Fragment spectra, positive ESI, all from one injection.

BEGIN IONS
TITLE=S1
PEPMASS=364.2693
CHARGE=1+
85.0650 34
93.0699 43 C7H9+
95.0857 101 C7H11+
98.0965 66
99.0443 30
105.0699 36
107.0854 95 C8H11+
109.1012 32
111.0806 116 C7H11O+
119.0856 59 C9H11+
121.1015 51 C9H13+
133.1014 61 C10H13+
135.1170 40 C10H15+
141.1275 50 C9H17O+
143.1067 999 C8H15O2+
145.1008 38
147.1169 39
159.1171 40
173.1321 54 C13H17+
181.1223 106 C11H17O2+
185.1327 42 C14H17+
247.2066 33
265.2176 51
269.1901 55
273.1845 38
287.1990 49
297.1862 31
301.2163 86
315.1941 114
323.1625 39
329.2121 69
332.1050 35
347.2224 115
END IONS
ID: Likely formula C18H34O6 ([M+NH4]+, ion C18H38NO6+). (p = 0.93). Retention 631 s.

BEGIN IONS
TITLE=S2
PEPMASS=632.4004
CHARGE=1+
79.0544 41 C6H7+
81.0701 51 C6H9+
83.0857 86 C6H11+
91.0541 31
93.0700 56 C7H9+
95.0856 40 C7H11+
97.1012 364 C7H13+
107.0855 195 C8H11+
109.1012 332 C8H13+
111.0804 49 C7H11O+
125.0961 640 C8H13O+
135.0804 165 C9H11O+
153.0910 131 C9H13O2+
155.1069 49 C9H15O2+
157.1225 51 C9H17O2+
171.1018 62 C9H15O3+
173.1173 85 C9H17O3+
189.1111 72
203.1278 391 C10H19O4+
381.2269 148 C21H33O6+
413.2534 999 C22H37O7+
443.2640 477 C23H39O8+
583.3488 153 C31H51O10+
END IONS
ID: Likely formula C32H54O11 ([M+NH4]+, ion C32H58NO11+). (p = 1.00). Retention 649 s.

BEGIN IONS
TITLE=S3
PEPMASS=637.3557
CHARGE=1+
81.0702 18 C6H9+
83.0858 17 C6H11+
93.0699 14 C7H9+
95.0495 20 C6H7O+
95.0854 27 C7H11+
97.1012 34 C7H13+
99.0540 12
107.0856 36 C8H11+
109.1012 41 C8H13+
121.1011 15 C9H13+
125.0963 74 C8H13O+
135.0805 28 C9H11O+
141.0002 15
153.0910 22 C9H13O2+
157.1021 13 C12H13+
159.1169 17 C12H15+
161.0972 17
184.0428 41
184.0738 15
195.1003 21
203.1278 22 C10H19O4+
225.1099 47 C10H18NaO4+
226.0906 16
435.2353 279 C22H36NaO7+
465.2469 137
637.3566 999 precursor
END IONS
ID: Likely formula C32H54O11 ([M+Na]+, ion C32H54NaO11+). This ion alone may not settle the call. (p = 0.93). Retention 649 s.

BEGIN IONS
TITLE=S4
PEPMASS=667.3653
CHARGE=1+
83.0856 16
97.1011 77 C7H13+
107.0856 41 C8H11+
125.0962 116 C8H13O+
135.0800 26 C9H11O+
153.0912 22 C9H13O2+
203.1279 40 C10H19O4+
225.1097 116 C10H18NaO4+
265.1408 18
443.2618 25 C21H40NaO8+
465.2461 536 C23H38NaO8+
667.3667 999 precursor
END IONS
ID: Likely formula C33H56O12 ([M+Na]+, ion C33H56NaO12+). (p = 0.98). Retention 655 s.
Structure candidates for C33H56O12 [M+Na]+, most likely first: COC(=O)CCCCCCCC(=O)OCC(COC(=O)CCCCCCCC(=O)OC)OC(=O)CCCCCCCC(=O)OC (in silico) 0.20; something else 0.80

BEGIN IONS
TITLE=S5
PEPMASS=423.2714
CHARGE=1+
81.0702 46 C6H9+
89.0596 22
93.0697 36 C7H9+
95.0491 25 C6H7O+
95.0854 59 C7H11+
97.0647 21
105.0698 45 C8H9+
107.0854 44 C8H11+
109.1008 83 C8H13+
118.0755 19
119.0858 35 C9H11+
121.1011 44 C9H13+
123.0807 23 C8H11O+
123.1171 27 C9H15+
125.0957 21
127.1117 536 C8H15O+
128.1151 214
131.0854 24 C10H11+
133.1015 31 C10H13+
135.0804 26 C9H11O+
135.1165 25 C10H15+
145.1013 25 C11H13+
149.0232 45 C8H5O3+
150.0266 24
157.1007 27 C12H13+
160.0953 21
171.1171 33 C13H15+
185.0959 21
185.1319 33 C14H17+
213.1288 22
236.2124 19
272.8335 20
315.2703 26
352.1657 23
387.1358 19
423.2713 999 precursor
END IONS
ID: Likely formula C22H40O6 ([M+Na]+, ion C22H40NaO6+). Likely class: Fatty Acyls. This ion alone may not settle the call. (p = 0.90). Retention 667 s.

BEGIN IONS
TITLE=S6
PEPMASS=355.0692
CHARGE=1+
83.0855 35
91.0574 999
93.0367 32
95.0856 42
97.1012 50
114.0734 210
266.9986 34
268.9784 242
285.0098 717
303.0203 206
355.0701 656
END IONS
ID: No annotation. Retention 672 s.

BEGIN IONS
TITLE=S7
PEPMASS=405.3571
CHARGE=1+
79.0543 33
81.0700 60 C6H9+
83.0855 52 C6H11+
85.0648 42 C5H9O+
85.1013 149 C6H13+
89.0598 999
91.0539 50 C7H7+
97.0647 49 C6H9O+
107.0702 72 C4H11O3+
109.1013 39
133.0859 349
151.0970 47 C6H15O4+
167.0856 137
195.1227 181 C8H19O5+
289.2167 116
349.2799 36
END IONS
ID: Composition C23H49O5+; not identified further. (p = 1.00). Retention 698 s.

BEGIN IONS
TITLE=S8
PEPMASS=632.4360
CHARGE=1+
81.0699 70 C6H9+
83.0493 69 C5H7O+
83.0856 194 C6H11+
85.1015 45 C6H13+
91.8644 38
93.0699 36
95.0856 120 C7H11+
97.0649 69 C6H9O+
97.1011 68 C7H13+
109.1013 75 C8H13+
111.0440 351 C6H7O2+
111.0804 253 C7H11O+
115.0753 190 C6H11O2+
123.1166 32
129.0544 235 C6H9O3+
129.0907 34
139.0752 115 C8H11O2+
143.0700 218 C7H11O3+
157.0862 147 C8H13O3+
161.0806 163 C7H13O4+
189.1119 208 C9H17O4+
211.2056 41 C14H27O+
373.1865 50 C18H29O8+
387.2016 386 C19H31O8+
427.3054 346 C24H43O6+
441.3225 75 C25H45O6+
455.3368 999 C26H47O6+
583.3817 47
END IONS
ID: Likely formula C33H58O10 ([M+NH4]+, ion C33H62NO10+). Likely class: Glycerolipids. (p = 1.00). Retention 703 s.

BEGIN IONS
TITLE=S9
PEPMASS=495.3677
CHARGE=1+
81.0700 162 C6H9+
95.0853 214 C7H11+
107.0855 111 C8H11+
109.1011 152 C8H13+
121.1012 108 C9H13+
123.1169 82 C9H15+
131.0855 80 C10H11+
133.1012 125 C10H13+
135.1169 90 C10H15+
145.1010 95 C11H13+
147.1167 84 C11H15+
157.0862 233 C8H13O3+
159.0803 97 C11H11O+
159.1167 94 C12H15+
161.1325 90 C12H17+
173.1329 109 C13H17+
193.1947 93 C14H25+
259.2414 97 C19H31+
285.2574 195 C21H33+
303.2683 655 C21H35O+
325.2895 145
345.2791 91 C23H37O2+
353.2840 87
361.2740 333 C23H37O3+
363.2896 999 C23H39O3+
367.2993 228 C26H39O+
385.3100 299 C26H41O2+
395.2930 124
399.3263 367 C27H43O2+
403.3210 88 C26H43O3+
413.3065 94 C27H41O3+
417.3372 197 C27H45O3+
427.3214 244 C28H43O3+
445.3311 317 C28H45O4+
463.3431 82 C28H47O5+
477.3576 392 C29H49O5+
END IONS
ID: Composition C29H51O6+; not identified further. (p = 0.98). Retention 713 s.

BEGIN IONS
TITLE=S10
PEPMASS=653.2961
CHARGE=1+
85.0762 30
91.8650 33
94.8655 32
137.9527 29
171.0139 27
177.0520 30
193.8638 30
354.2501 32
406.7981 33
421.2405 52
430.3365 39
465.2281 302
479.2448 79 C30H31N4O2+
480.2524 97 C32H34NO3+
503.2443 398
535.2698 458
561.2487 98 C34H33N4O4+
562.2484 33
579.2600 895 C34H35N4O5+
593.2726 71
594.2814 321
621.2684 212
653.2976 999 precursor
END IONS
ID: Likely formula C37H40N4O7 ([M+H]+, ion C37H41N4O7+). (p = 0.95). Retention 715 s.
Structure candidates for C37H40N4O7 [M+H]+, most likely first: C=Cc1c(C)c2cc3nc(c4c5nc(cc6[nH]c(cc1[nH]2)c(C)c6CC)C(C)=C5C(=O)OC4(OC)C(=O)OC)C(CCC(=O)OC)C3C 0.30; C=Cc1c2[nH]c(c1C)C=C1N=C(C(=C(O)C(=O)OC)C3=NC(=CC4=NC(=C2)C(C)=C4CC)C(C)=C3C(=O)OC)C(CCC(=O)OC)C1C 0.24; CCC1=C(C=O)c2cc3[nH]c(cc4nc(c5c6[nH]c(cc1n2)c(C)c6C(=O)C5(OC)C(=O)OC)C(CCC(=O)OC)C4C)c(C)c3CC (in silico) 0.03; something else 0.43

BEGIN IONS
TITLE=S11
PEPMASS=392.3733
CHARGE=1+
85.1012 174 C6H13+
89.0598 999
97.0646 40
99.1168 32
107.0703 59 C4H11O3+
113.0600 38
130.0863 38
133.0859 250
149.0233 479
150.0268 224
151.0966 622 C6H15O4+
167.0340 41
375.3472 128 C22H47O4+
END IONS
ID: Likely formula C22H46O4 ([M+NH4]+, ion C22H50NO4+). (p = 0.91). Retention 716 s.
Structure candidates for C22H46O4 [M+NH4]+, most likely first: 2-[2-(2-hexadecoxyethoxy)ethoxy]ethanol, CCCCCCCCCCCCCCCCOCCOCCOCCO 0.52; 2-[2-[2-(2-hexyldecoxy)ethoxy]ethoxy]ethanol, CCCCCCCCC(CCCCCC)COCCOCCOCCO 0.04; CC(C)CCCCCCCCCCCCCOCCOCCOCCO (in silico) 0.03; something else 0.41

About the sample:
Source given for the study: environmental samples
Instrument: Q Exactive
Study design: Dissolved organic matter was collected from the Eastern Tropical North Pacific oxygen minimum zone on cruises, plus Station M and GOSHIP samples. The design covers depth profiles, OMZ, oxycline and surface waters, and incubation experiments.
Extract: solid phase extraction (PPL), methanol
Material: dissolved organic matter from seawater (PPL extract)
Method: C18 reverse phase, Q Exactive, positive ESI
Study: Lab ETNP 2017 and 2018
Repository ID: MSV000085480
